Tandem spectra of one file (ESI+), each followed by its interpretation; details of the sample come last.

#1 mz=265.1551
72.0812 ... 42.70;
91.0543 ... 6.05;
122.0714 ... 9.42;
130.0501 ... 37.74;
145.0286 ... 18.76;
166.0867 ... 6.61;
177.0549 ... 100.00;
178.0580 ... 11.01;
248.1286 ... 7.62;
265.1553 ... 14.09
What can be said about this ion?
Composition C14H21N2O3+; not identified further. Observed at 1.9 min.
Peaks: m/z 72.0812 C4H10N+; m/z 91.0543 C7H7+; m/z 130.0501 C5H8NO3+; m/z 145.0286 C9H5O2+; m/z 166.0867 C9H12NO2+ (C5H9NO lost); m/z 177.0549 C10H9O3+ (C4H12N2 lost); m/z 248.1286 C14H18NO3+ (NH3 lost); m/z 265.1553 precursor

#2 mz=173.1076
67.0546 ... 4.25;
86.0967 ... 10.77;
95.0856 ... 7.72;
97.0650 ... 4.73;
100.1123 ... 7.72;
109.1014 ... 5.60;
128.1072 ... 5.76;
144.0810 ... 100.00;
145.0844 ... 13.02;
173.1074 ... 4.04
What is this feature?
Composition C11H13N2+; not identified further. Observed at 2.1 min.
Peaks: m/z 67.0546 C5H7+; m/z 95.0856 C7H11+ (C4H2N2 lost); m/z 144.0810 C10H10N+ (CH3N lost); m/z 173.1074 precursor

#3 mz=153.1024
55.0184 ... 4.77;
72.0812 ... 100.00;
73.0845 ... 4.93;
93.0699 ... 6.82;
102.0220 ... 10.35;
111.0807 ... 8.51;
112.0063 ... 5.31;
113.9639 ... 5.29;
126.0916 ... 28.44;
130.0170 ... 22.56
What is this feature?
Composition C8H13N2O+; not identified further. Observed at 2.0 min.
Peaks: m/z 55.0184 C3H3O+ (C5H10N2 lost); m/z 72.0812 C4H10N+ (C4H3NO lost); m/z 93.0699 C7H9+ (CH4N2O lost); m/z 111.0807 C7H11O+ (CH2N2 lost); m/z 126.0916 C7H12NO+ (HCN lost)

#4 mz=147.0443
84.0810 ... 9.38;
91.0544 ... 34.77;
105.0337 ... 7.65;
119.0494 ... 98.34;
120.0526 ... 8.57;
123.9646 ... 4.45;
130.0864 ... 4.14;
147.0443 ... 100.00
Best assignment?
Composition C9H7O2+; not identified further. Possibly formed in the source. Observed at 2.1 min.
Peaks: m/z 91.0544 C7H7+ (C2O2 lost); m/z 105.0337 C7H5O+ (C2H2O lost); m/z 119.0494 C8H7O+ (CO lost); m/z 147.0443 precursor

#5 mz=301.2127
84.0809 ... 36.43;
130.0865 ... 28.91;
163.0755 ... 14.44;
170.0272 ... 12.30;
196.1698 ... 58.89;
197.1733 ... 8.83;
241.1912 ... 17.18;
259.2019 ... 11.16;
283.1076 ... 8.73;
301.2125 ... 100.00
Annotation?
C15H29N2O4+; most likely C15H28N2O4 as [M+H]+. No structure assigned. Likely class: Carboxylic acids and derivatives. Observed at 2.3 min.
Peaks: m/z 84.0809 C5H10N+; m/z 130.0865 C6H12NO2+; m/z 163.0755 C10H11O2+; m/z 196.1698 C12H22NO+; m/z 241.1912 C13H25N2O2+ (C2H4O2 lost); m/z 259.2019 C13H27N2O3+ (C2H2O lost); m/z 301.2125 precursor
Structure candidates for C15H28N2O4 [M+H]+, most likely first: 15% CCCCCCC(=O)NCCCCC(NC(C)=O)C(=O)O (in silico); 3% CC(=O)CCCCCNCCCCC(NC(C)=O)C(=O)O (in silico); 82% other

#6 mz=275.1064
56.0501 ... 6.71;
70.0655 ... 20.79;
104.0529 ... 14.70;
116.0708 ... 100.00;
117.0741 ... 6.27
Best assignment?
C11H19N2O4S+; most likely C11H18N2O4S as [M+H]+. No structure assigned. Likely class: Carboxylic acids and derivatives. Observed at 2.2 min.
Peaks: m/z 56.0501 C3H6N+; m/z 70.0655 C4H8N+; m/z 104.0529 C4H10NS+; m/z 116.0708 C5H10NO2+
Structure candidates for C11H18N2O4S [M+H]+, most likely first: 23% CSCCC(NC=O)C(=O)N1CCCC1C(=O)O (in silico); 77% other

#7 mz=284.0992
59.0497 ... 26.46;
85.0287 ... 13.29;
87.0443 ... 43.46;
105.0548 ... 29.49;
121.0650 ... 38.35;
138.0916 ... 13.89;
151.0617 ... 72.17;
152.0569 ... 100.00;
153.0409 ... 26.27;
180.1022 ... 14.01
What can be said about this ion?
C10H14N5O5+; most likely C10H13N5O5 as [M+H]+. No structure assigned. Observed at 0.4 min.
Peaks: m/z 59.0497 C3H7O+; m/z 85.0287 C4H5O2+; m/z 87.0443 C4H7O2+; m/z 105.0548 C4H9O3+; m/z 138.0916 C8H12NO+; m/z 151.0617 C6H7N4O+; m/z 152.0569 C5H6N5O+; m/z 153.0409 C5H5N4O2+
Structure candidates for C10H13N5O5 [M+H]+, most likely first: 22% Guanosine, Nc1nc2c(ncn2C2OC(CO)C(O)C2O)c(=O)[nH]1; 5% Crotonoside, Nc1nc(O)nc2c1ncn2C1OC(CO)C(O)C1O; 73% other

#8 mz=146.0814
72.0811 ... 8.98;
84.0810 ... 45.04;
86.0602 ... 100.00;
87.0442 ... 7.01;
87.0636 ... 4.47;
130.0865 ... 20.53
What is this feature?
4-acetamidobutanoate, C6H11NO3, [M+H]+, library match (level 2). SMILES CC(=O)NCCCC(=O)O. Belongs to Organic acids and derivatives / Carboxylic acids and derivatives. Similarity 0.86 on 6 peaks. Observed at 0.4 min.
Peaks: m/z 84.0810 C5H10N+ (CH2O3 lost); m/z 86.0602 C4H8NO+ from *CCNC(C)=O; m/z 87.0442 C4H7O2+ from *CCCC(=O)O

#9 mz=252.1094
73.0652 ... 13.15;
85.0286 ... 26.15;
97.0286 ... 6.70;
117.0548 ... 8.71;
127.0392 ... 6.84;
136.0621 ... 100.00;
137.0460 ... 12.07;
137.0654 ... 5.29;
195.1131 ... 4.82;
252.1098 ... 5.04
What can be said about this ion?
Formula C10H13N5O3, ion [M+H]+. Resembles Deoxyadenosine (Nc1ncnc2c1ncn2C1CC(O)C(CO)O1) but not peak for peak; possibly an isomer. Alternative with the same formula: cordycepin (Nc1ncnc2c1ncn2C1OC(CO)CC1O). Class: Nucleosides, nucleotides, and analogues / Purine nucleosides. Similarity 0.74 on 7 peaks. Observed at 0.4 min.
Peaks: m/z 117.0548 C5H9O3+; m/z 136.0621 C5H6N5+; m/z 252.1098 precursor

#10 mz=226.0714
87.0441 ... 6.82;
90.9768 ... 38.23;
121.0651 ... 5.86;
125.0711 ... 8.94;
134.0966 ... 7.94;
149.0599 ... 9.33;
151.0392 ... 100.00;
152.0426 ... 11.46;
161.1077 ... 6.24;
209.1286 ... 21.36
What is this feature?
Composition C10H12NO5+; not identified further. Likely class: Carboxylic acids and derivatives. Observed at 1.2 min.
Peaks: m/z 87.0441 C4H7O2+; m/z 121.0651 C8H9O+; m/z 149.0599 C9H9O2+ (CH3NO3 lost); m/z 151.0392 C8H7O3+ (C2H5NO2 lost)

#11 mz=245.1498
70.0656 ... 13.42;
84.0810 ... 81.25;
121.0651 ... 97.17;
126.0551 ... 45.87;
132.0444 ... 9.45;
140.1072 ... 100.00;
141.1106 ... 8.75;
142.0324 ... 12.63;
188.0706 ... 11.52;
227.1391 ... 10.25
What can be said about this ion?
C11H21N2O4+; most likely C11H20N2O4 as [M+H]+. No structure assigned. Likely class: Carboxylic acids and derivatives. Observed at 0.9 min.
Peaks: m/z 70.0656 C4H8N+; m/z 84.0810 C5H10N+; m/z 121.0651 C8H9O+; m/z 126.0551 C6H8NO2+; m/z 132.0444 C8H6NO+; m/z 140.1072 C8H14NO+; m/z 227.1391 C11H19N2O3+ (H2O lost)

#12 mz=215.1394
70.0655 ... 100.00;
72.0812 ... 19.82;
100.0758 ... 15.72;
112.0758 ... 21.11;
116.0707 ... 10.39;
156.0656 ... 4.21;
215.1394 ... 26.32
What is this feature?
Level 3: C10H18N2O3 | [M+H]+ | H-Pro-Val-OH or isomer | CC(C)C(NC(=O)C1CCCN1)C(=O)O. (Organic acids and derivatives > Carboxylic acids and derivatives). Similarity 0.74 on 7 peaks. Observed at 0.4 min.
Peaks: m/z 70.0655 C4H8N+; m/z 72.0812 C4H10N+; m/z 116.0707 C5H10NO2+ (C5H9NO lost); m/z 215.1394 precursor

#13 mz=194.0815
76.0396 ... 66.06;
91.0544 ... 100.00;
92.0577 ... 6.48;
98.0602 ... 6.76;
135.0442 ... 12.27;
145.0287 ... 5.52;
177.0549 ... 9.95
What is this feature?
Composition C10H12NO3+; not identified further. Observed at 2.0 min.
Peaks: m/z 76.0396 C2H6NO2+; m/z 91.0544 C7H7+; m/z 98.0602 C5H8NO+ (C5H4O2 lost); m/z 135.0442 C8H7O2+ (C2H5NO lost); m/z 145.0287 C9H5O2+ (CH7NO lost); m/z 177.0549 C10H9O3+ (NH3 lost)

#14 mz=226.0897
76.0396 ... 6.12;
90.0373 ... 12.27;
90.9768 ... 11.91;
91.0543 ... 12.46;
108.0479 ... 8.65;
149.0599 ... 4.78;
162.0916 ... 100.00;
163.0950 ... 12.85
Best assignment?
C11H16NO2S+; most likely C11H15NO2S as [M+H]+. No structure assigned. Likely class: Benzene and substituted derivatives. Observed at 2.1 min.
Peaks: m/z 76.0396 C2H6NO2+; m/z 90.0373 C3H8NS+; m/z 91.0543 C7H7+; m/z 108.0479 C3H10NOS+; m/z 149.0599 C9H9O2+ (C2H7NS lost); m/z 162.0916 C10H12NO+ (CH4OS lost)
Structure candidates for C11H15NO2S [M+H]+, most likely first: 20% CS(=O)CCNC(=O)Cc1ccccc1 (in silico); 80% other

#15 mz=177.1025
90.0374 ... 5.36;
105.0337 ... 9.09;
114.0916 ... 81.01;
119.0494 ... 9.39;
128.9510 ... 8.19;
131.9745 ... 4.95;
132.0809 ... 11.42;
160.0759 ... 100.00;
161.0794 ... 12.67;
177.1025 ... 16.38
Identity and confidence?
C10H13N2O+; most likely C10H12N2O as [M+H]+. No structure assigned. Observed at 0.5 min.
Peaks: m/z 105.0337 C7H5O+ (C3H8N2 lost); m/z 119.0494 C8H7O+ (C2H6N2 lost); m/z 132.0809 C9H10N+ (CH3NO lost); m/z 160.0759 C10H10NO+ (NH3 lost); m/z 177.1025 precursor
Structure candidates for C10H12N2O [M+H]+, most likely first: 9% 4-Hydroxytryptamine, NCCc1c[nH]c2cccc(O)c12; 3% 6-Hydroxytryptamine, NCCc1c[nH]c2cc(O)ccc12; 88% other

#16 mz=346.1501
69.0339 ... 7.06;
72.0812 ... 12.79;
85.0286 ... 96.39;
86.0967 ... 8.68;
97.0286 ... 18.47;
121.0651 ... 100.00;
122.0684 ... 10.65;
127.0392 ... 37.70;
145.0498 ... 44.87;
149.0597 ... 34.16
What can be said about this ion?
C15H24NO8+; most likely C15H20O8 as [M+NH4]+. No structure assigned. Observed at 2.1 min.
Peaks: m/z 69.0339 C4H5O+; m/z 85.0286 C4H5O2+; m/z 97.0286 C5H5O2+; m/z 121.0651 C8H9O+; m/z 127.0392 C6H7O3+; m/z 145.0498 C6H9O4+; m/z 149.0597 C9H9O2+
Structure candidates for C15H20O8 [M+NH4]+, most likely first: 14% 3-phenyllactyl-glucose, O=C(OC1OC(CO)C(O)C(O)C1O)C(O)Cc1ccccc1; 6% O=C(O)C(Cc1ccccc1)OC1OC(CO)C(O)C(O)C1O (in silico); 3% O=C(O)C(COC1OC(CO)C(O)C(O)C1O)c1ccccc1; 77% other

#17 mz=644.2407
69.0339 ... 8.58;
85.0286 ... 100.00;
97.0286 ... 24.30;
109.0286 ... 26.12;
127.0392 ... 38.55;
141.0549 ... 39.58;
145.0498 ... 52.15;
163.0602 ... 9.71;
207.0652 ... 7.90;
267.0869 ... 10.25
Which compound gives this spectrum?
Composition C25H42NO18+; not identified further. Observed at 0.4 min.
Peaks: m/z 69.0339 C4H5O+; m/z 85.0286 C4H5O2+; m/z 97.0286 C5H5O2+; m/z 109.0286 C6H5O2+; m/z 127.0392 C6H7O3+; m/z 141.0549 C7H9O3+; m/z 145.0498 C6H9O4+; m/z 163.0602 C6H11O5+; m/z 207.0652 C11H11O4+; m/z 267.0869 C13H15O6+

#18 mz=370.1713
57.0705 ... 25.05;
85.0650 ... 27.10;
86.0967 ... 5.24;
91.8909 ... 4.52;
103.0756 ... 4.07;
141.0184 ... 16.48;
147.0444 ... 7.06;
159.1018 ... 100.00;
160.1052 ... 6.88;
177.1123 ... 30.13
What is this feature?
C14H28NO10+; most likely C14H24O10 as [M+NH4]+. No structure assigned. Observed at 2.2 min.
Peaks: m/z 57.0705 C4H9+; m/z 85.0650 C5H9O+; m/z 103.0756 C5H11O2+; m/z 141.0184 C6H5O4+; m/z 147.0444 C9H7O2+; m/z 159.1018 C8H15O3+; m/z 177.1123 C8H17O4+

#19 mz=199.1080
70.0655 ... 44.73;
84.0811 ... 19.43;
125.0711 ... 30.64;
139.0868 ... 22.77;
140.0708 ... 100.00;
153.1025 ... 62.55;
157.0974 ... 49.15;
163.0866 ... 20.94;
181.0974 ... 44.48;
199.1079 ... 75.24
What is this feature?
C9H15N2O3+; most likely C9H14N2O3 as [M+H]+. No structure assigned. Observed at 0.4 min.
Peaks: m/z 70.0655 C4H8N+; m/z 84.0811 C5H10N+; m/z 125.0711 C6H9N2O+ (C3H6O2 lost); m/z 139.0868 C7H11N2O+ (C2H4O2 lost); m/z 140.0708 C7H10NO2+ (C2H5NO lost); m/z 153.1025 C8H13N2O+ (CH2O2 lost); m/z 157.0974 C7H13N2O2+ (C2H2O lost); m/z 163.0866 C9H11N2O+ (2 H2O lost); m/z 181.0974 C9H13N2O2+ (H2O lost); m/z 199.1079 precursor

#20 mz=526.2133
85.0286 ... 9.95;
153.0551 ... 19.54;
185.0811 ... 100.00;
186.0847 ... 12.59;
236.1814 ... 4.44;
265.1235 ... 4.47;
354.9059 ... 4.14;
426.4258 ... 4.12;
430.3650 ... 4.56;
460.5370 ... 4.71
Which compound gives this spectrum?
C21H36NO14+; most likely C21H32O14 as [M+NH4]+. No structure assigned. Observed at 1.8 min.
Peaks: m/z 85.0286 C4H5O2+; m/z 153.0551 C8H9O3+; m/z 185.0811 C9H13O4+; m/z 265.1235 C18H17O2+

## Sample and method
Organism: Mus musculus
Mass spectrometer: Q Exactive
Run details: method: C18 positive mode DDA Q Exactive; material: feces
Project: Maternal Infant Mouse Antibiotics
Keywords: antibiotics, milk
